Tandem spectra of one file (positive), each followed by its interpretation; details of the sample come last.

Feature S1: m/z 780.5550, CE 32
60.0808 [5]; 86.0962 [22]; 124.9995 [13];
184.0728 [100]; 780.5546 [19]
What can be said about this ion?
[M+H]+ of PC 36:5, C44H78NO8P (rule-based lipid annotation). Observed at 8.1 min.
Annotated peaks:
  780.5546 = precursor
  184.0728 = C5H15NO4P+
  124.9995 = C2H6O4P+
  86.0962 = C5H12N+
  60.0808 = C3H10N+

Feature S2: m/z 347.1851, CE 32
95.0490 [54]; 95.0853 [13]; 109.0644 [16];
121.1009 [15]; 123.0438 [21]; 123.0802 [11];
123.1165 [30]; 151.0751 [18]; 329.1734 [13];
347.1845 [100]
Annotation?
Composition C20H27O5+; not identified further. Observed at 8.1 min.
Annotated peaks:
  347.1845 = precursor
  329.1734 = C20H25O4+
  151.0751 = C9H11O2+
  123.0438 = C7H7O2+
  109.0644 = C7H9O+
  95.0853 = C7H11+
  95.0490 = C6H7O+

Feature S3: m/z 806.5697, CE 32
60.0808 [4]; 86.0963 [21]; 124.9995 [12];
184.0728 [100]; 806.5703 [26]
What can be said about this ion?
phosphatidylcholine; PC 38:6; C46H80NO8P; [M+H]+. Observed at 8.1 min.
Annotated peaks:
  806.5703 = precursor
  184.0728 = C5H15NO4P+
  124.9995 = C2H6O4P+
  86.0963 = C5H12N+
  60.0808 = C3H10N+

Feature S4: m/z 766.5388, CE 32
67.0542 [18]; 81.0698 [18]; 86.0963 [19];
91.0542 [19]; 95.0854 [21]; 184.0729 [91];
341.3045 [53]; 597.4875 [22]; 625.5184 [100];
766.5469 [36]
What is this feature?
Composition C43H77NO8P+; not identified further. Observed at 8.2 min.
Annotated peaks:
  625.5184 = C41H69O4+
  341.3045 = C21H41O3+
  184.0729 = C5H15NO4P+
  95.0854 = C7H11+
  91.0542 = C7H7+
  86.0963 = C5H12N+
  81.0698 = C6H9+
  67.0542 = C5H7+

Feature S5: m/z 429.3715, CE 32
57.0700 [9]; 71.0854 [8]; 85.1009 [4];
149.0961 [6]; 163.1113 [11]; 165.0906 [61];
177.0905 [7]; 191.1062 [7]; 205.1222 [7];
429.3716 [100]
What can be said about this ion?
Composition C29H49O2+; not identified further. Observed at 8.2 min.
Annotated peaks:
  429.3716 = precursor
  205.1222 = C13H17O2+
  191.1062 = C12H15O2+
  177.0905 = C11H13O2+
  165.0906 = C10H13O2+
  163.1113 = C11H15O+
  149.0961 = C10H13O+
  85.1009 = C6H13+
  71.0854 = C5H11+
  57.0700 = C4H9+
Structure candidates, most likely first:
  Cc1c(C)c2c(c(C)c1O)C=CC(C)(CCCC(C)CCCC(C)CCCC(C)C)O2 as [M+H]+ 12%
  Tocopherylquinone, CC1=C(C)C(=O)C(CCC(C)(O)CCCC(C)CCCC(C)CCCC(C)C)=C(C)C1=O as [M+H-H2O]+ 9%
  Cc1c(C)c2c(c(C)c1O)CCC(C)(CCCC(C)CCCC(C)CCCC(C)(C)O)O2 as [M+H-H2O]+ 4%
  13-hydroxy-alpha-tocopherol, Cc1c(C)c2c(c(C)c1O)CCC(C)(CCCC(C)CCCC(C)CCCC(C)CO)O2 as [M+H-H2O]+ 3%
  something else 72%

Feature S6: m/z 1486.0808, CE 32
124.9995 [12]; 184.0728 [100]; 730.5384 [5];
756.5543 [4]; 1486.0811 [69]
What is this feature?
Unassigned. Observed at 8.2 min.

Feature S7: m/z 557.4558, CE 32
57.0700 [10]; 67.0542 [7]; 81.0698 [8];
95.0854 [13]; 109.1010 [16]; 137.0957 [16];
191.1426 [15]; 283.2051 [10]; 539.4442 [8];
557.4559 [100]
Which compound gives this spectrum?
Composition C36H61O4+; not identified further. Class: Prenol lipids. Observed at 8.2 min.
Annotated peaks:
  557.4559 = precursor
  539.4442 = C36H59O3+
  283.2051 = C20H27O+
  191.1426 = C13H19O+
  137.0957 = C9H13O+
  109.1010 = C8H13+
  95.0854 = C7H11+
  81.0698 = C6H9+
  67.0542 = C5H7+
  57.0700 = C4H9+

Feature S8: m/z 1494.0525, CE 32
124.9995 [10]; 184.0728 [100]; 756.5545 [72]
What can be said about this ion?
Not annotated. Observed at 8.2 min.

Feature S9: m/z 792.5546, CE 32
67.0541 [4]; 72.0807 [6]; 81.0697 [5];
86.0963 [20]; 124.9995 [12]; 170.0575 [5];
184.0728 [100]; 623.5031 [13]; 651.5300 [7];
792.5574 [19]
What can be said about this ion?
Composition C45H79NO8P+; not identified further. Observed at 8.2 min.
Annotated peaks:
  792.5574 = precursor
  184.0728 = C5H15NO4P+
  170.0575 = C4H13NO4P+
  124.9995 = C2H6O4P+
  86.0963 = C5H12N+
  81.0697 = C6H9+
  72.0807 = C4H10N+
  67.0541 = C5H7+

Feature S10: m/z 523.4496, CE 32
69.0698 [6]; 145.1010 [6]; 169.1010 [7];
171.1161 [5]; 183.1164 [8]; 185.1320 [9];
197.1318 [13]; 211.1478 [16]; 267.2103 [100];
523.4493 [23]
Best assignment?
Composition C36H59O2+; not identified further. Observed at 8.2 min.
Annotated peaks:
  523.4493 = precursor
  267.2103 = C20H27+
  211.1478 = C16H19+
  197.1318 = C15H17+
  185.1320 = C14H17+
  183.1164 = C14H15+
  171.1161 = C13H15+
  169.1010 = C13H13+
  145.1010 = C11H13+
  69.0698 = C5H9+
Structure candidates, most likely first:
  CCCCCCCCCCCCCCCC(=O)OCC=C(C)C=CC=C(C)C#CC1=C(C)CCCC1(C)C as [M+H]+ (in silico) 7%
  CCCCCCCCCCCCCCCC(=O)OCC=C(C)C(O)C#CC(C)=CCC1=C(C)CCCC1(C)C as [M+H-H2O]+ 3%
  something else 90%

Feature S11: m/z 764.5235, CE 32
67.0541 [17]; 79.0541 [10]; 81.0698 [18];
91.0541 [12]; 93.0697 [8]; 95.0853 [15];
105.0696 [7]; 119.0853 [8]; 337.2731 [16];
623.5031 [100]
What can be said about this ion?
phosphatidylethanolamine; PE 38:6; C43H74NO8P; [M+H]+. Observed at 8.3 min.
Annotated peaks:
  623.5031 = C41H67O4+
  337.2731 = C21H37O3+
  119.0853 = C9H11+
  105.0696 = C8H9+
  95.0853 = C7H11+
  93.0697 = C7H9+
  91.0541 = C7H7+
  81.0698 = C6H9+
  79.0541 = C6H7+
  67.0541 = C5H7+

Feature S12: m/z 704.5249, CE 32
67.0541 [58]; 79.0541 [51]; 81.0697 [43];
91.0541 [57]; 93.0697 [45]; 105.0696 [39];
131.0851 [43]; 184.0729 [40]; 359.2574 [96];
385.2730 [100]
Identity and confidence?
diacylglycerol; DG 20:5_22:6; C45H66O5; [M+NH4]+. Observed at 8.3 min.
Annotated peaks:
  385.2730 = C25H37O3+
  359.2574 = C23H35O3+
  131.0851 = C10H11+
  105.0696 = C8H9+
  93.0697 = C7H9+
  91.0541 = C7H7+
  81.0697 = C6H9+
  79.0541 = C6H7+
  67.0541 = C5H7+

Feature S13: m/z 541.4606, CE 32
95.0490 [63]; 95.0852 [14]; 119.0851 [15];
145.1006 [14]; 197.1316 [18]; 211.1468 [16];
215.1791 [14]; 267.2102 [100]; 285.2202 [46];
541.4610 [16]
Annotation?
Composition C36H61O3+; not identified further. Observed at 8.3 min.
Annotated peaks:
  541.4610 = precursor
  285.2202 = C20H29O+
  267.2102 = C20H27+
  215.1791 = C16H23+
  211.1468 = C16H19+
  197.1316 = C15H17+
  145.1006 = C11H13+
  119.0851 = C9H11+
  95.0852 = C7H11+
  95.0490 = C6H7O+
Structure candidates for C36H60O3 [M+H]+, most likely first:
  CCCCCCCCCCCCCCCC(=O)OCC=C(C)C=CC=C(C)C=CC12OC1(C)CCCC2(C)C 16%
  something else 84%

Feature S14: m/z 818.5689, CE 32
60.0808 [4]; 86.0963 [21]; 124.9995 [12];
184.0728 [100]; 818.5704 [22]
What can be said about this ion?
Composition C47H81NO8P+; not identified further. Observed at 8.3 min.
Annotated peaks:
  818.5704 = precursor
  184.0728 = C5H15NO4P+
  124.9995 = C2H6O4P+
  86.0963 = C5H12N+
  60.0808 = C3H10N+

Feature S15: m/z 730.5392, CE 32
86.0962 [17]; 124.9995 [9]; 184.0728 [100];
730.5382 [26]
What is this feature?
Level 3: PC 32:2 | C40H76NO8P | [M+H]+. Observed at 8.3 min.
Annotated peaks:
  730.5382 = precursor
  184.0728 = C5H15NO4P+
  124.9995 = C2H6O4P+
  86.0962 = C5H12N+

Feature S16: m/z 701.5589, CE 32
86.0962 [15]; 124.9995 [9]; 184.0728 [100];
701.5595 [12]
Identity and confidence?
sphingomyelin; SM 34:2;O2; C39H77N2O6P; [M+H]+. Observed at 8.3 min.
Annotated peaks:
  701.5595 = precursor
  184.0728 = C5H15NO4P+
  124.9995 = C2H6O4P+
  86.0962 = C5H12N+

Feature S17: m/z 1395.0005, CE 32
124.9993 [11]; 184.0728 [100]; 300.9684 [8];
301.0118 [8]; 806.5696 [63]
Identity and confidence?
No annotation. Observed at 8.3 min.

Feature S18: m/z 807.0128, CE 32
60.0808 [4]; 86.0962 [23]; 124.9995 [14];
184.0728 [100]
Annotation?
Unassigned. Observed at 8.3 min.

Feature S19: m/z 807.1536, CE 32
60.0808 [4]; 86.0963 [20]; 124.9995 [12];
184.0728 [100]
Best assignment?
Not annotated. Observed at 8.3 min.

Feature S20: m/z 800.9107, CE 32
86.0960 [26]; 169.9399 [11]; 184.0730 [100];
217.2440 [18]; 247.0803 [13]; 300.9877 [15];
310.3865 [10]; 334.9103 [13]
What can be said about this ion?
No confident match or formula. Observed at 8.3 min.

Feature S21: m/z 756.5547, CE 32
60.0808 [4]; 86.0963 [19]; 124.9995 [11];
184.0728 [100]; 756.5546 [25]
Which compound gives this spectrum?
PC 34:3, C42H78NO8P, [M+H]+; phosphatidylcholine by its class-specific fragments. Observed at 8.3 min.
Annotated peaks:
  756.5546 = precursor
  184.0728 = C5H15NO4P+
  124.9995 = C2H6O4P+
  86.0963 = C5H12N+
  60.0808 = C3H10N+

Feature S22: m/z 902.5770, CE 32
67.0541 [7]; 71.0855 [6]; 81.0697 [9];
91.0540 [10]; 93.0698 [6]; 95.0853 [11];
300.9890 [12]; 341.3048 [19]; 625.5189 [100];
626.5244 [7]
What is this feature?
phosphatidylinositol; PI 38:5; C47H81O13P; [M+NH4]+. Only the total of carbons and double bonds is known. Observed at 8.3 min.
Annotated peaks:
  341.3048 = C21H41O3+
  95.0853 = C7H11+
  93.0698 = C7H9+
  91.0540 = C7H7+
  81.0697 = C6H9+
  71.0855 = C5H11+
  67.0541 = C5H7+

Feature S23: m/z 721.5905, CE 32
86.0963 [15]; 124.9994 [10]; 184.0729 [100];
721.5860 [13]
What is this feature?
No annotation. Observed at 8.3 min.

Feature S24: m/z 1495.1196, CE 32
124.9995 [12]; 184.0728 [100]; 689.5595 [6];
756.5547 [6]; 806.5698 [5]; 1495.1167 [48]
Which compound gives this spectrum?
Not annotated. Observed at 8.3 min.

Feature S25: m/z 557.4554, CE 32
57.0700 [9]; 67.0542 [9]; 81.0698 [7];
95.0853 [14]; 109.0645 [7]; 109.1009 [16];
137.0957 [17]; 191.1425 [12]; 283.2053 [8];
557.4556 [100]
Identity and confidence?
Composition C36H61O4+; not identified further. Observed at 8.4 min.
Annotated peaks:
  557.4556 = precursor
  283.2053 = C20H27O+
  191.1425 = C13H19O+
  137.0957 = C9H13O+
  109.1009 = C8H13+
  109.0645 = C7H9O+
  95.0853 = C7H11+
  81.0698 = C6H9+
  67.0542 = C5H7+
  57.0700 = C4H9+

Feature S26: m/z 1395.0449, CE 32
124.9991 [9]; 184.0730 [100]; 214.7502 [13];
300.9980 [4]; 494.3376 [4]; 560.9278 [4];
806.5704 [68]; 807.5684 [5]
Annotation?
No confident match or formula. Observed at 8.4 min.

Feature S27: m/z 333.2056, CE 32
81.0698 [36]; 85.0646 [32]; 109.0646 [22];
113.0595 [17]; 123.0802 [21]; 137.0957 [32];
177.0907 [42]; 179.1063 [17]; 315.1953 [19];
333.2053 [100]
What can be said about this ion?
Composition C20H29O4+; not identified further. Observed at 8.4 min.
Annotated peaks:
  333.2053 = precursor
  315.1953 = C20H27O3+
  179.1063 = C11H15O2+
  177.0907 = C11H13O2+
  137.0957 = C9H13O+
  113.0595 = C6H9O2+
  109.0646 = C7H9O+
  85.0646 = C5H9O+
  81.0698 = C6H9+

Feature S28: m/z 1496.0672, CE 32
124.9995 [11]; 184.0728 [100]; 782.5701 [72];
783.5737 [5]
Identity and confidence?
Not annotated. Observed at 8.4 min.

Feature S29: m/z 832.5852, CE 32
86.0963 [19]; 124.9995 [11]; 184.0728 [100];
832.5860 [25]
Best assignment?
Level 3: PC 40:7 | C48H82NO8P | [M+H]+. Sum composition; the individual chains are not resolved. Observed at 8.4 min.
Annotated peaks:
  832.5860 = precursor
  184.0728 = C5H15NO4P+
  124.9995 = C2H6O4P+
  86.0963 = C5H12N+

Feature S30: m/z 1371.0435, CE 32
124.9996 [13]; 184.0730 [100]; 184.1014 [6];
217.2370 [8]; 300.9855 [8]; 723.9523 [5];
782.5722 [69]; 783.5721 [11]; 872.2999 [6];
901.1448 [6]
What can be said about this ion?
Not annotated. Observed at 8.4 min.

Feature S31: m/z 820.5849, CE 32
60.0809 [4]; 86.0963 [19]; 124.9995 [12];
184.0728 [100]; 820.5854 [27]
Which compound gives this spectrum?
Composition C47H83NO8P+; not identified further. Class: Glycerophospholipids. Observed at 8.4 min.
Annotated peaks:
  820.5854 = precursor
  184.0728 = C5H15NO4P+
  124.9995 = C2H6O4P+
  86.0963 = C5H12N+
  60.0809 = C3H10N+

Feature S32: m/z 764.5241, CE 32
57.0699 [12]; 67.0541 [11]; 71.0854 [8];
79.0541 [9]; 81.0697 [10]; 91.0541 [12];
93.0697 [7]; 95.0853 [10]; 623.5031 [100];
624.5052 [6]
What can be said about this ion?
PE 38:6, C43H74NO8P, [M+H]+; phosphatidylethanolamine by its class-specific fragments. Sum composition; the individual chains are not resolved. Observed at 8.4 min.
Annotated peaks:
  623.5031 = C41H67O4+
  95.0853 = C7H11+
  93.0697 = C7H9+
  91.0541 = C7H7+
  81.0697 = C6H9+
  79.0541 = C6H7+
  71.0854 = C5H11+
  67.0541 = C5H7+
  57.0699 = C4H9+

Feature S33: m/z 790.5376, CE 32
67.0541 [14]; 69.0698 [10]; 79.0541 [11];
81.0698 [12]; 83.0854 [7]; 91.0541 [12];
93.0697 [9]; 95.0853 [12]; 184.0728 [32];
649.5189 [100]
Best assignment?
Composition C45H77NO8P+; not identified further. Observed at 8.4 min.
Annotated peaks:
  649.5189 = C43H69O4+
  184.0728 = C5H15NO4P+
  95.0853 = C7H11+
  93.0697 = C7H9+
  91.0541 = C7H7+
  83.0854 = C6H11+
  81.0698 = C6H9+
  79.0541 = C6H7+
  69.0698 = C5H9+
  67.0541 = C5H7+

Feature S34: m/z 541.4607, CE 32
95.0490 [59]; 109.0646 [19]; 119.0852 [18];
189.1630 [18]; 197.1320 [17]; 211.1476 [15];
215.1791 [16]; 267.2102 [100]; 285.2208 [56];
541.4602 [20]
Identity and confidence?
Composition C36H61O3+; not identified further. Observed at 8.4 min.
Annotated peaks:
  541.4602 = precursor
  285.2208 = C20H29O+
  267.2102 = C20H27+
  215.1791 = C16H23+
  211.1476 = C16H19+
  197.1320 = C15H17+
  189.1630 = C14H21+
  119.0852 = C9H11+
  109.0646 = C7H9O+
  95.0490 = C6H7O+
Structure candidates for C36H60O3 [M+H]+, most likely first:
  CCCCCCCCCCCCCCCC(=O)OCC=C(C)C=CC=C(C)C=CC12OC1(C)CCCC2(C)C 16%
  something else 84%

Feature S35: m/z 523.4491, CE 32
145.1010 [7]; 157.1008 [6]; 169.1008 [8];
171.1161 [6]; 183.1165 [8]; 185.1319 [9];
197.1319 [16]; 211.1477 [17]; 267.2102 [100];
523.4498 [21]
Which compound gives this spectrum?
Composition C36H59O2+; not identified further. Observed at 8.4 min.
Annotated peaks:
  523.4498 = precursor
  267.2102 = C20H27+
  211.1477 = C16H19+
  197.1319 = C15H17+
  185.1319 = C14H17+
  183.1165 = C14H15+
  171.1161 = C13H15+
  169.1008 = C13H13+
  157.1008 = C12H13+
  145.1010 = C11H13+
Structure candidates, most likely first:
  CCCCCCCCCCCCCCCC(=O)OCC=C(C)C=CC=C(C)C#CC1=C(C)CCCC1(C)C as [M+H]+ (in silico) 7%
  CCCCCCCCCCCCCCCC(=O)OCC=C(C)C(O)C#CC(C)=CCC1=C(C)CCCC1(C)C as [M+H-H2O]+ 3%
  something else 90%

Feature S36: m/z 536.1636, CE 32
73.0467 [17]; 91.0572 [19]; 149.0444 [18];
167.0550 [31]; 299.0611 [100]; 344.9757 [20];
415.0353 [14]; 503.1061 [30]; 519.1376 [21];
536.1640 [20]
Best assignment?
No confident match or formula. Observed at 8.4 min.

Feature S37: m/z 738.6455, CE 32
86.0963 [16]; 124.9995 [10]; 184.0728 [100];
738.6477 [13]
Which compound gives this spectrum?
Not annotated. Observed at 8.5 min.

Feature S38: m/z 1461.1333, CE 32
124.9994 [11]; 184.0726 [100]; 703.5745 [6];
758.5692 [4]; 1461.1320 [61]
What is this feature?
No annotation. Observed at 8.5 min.

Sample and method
Organism: Mus musculus
Mass spectrometer: Thermo Q Exactive HF hybrid Orbitrap
Run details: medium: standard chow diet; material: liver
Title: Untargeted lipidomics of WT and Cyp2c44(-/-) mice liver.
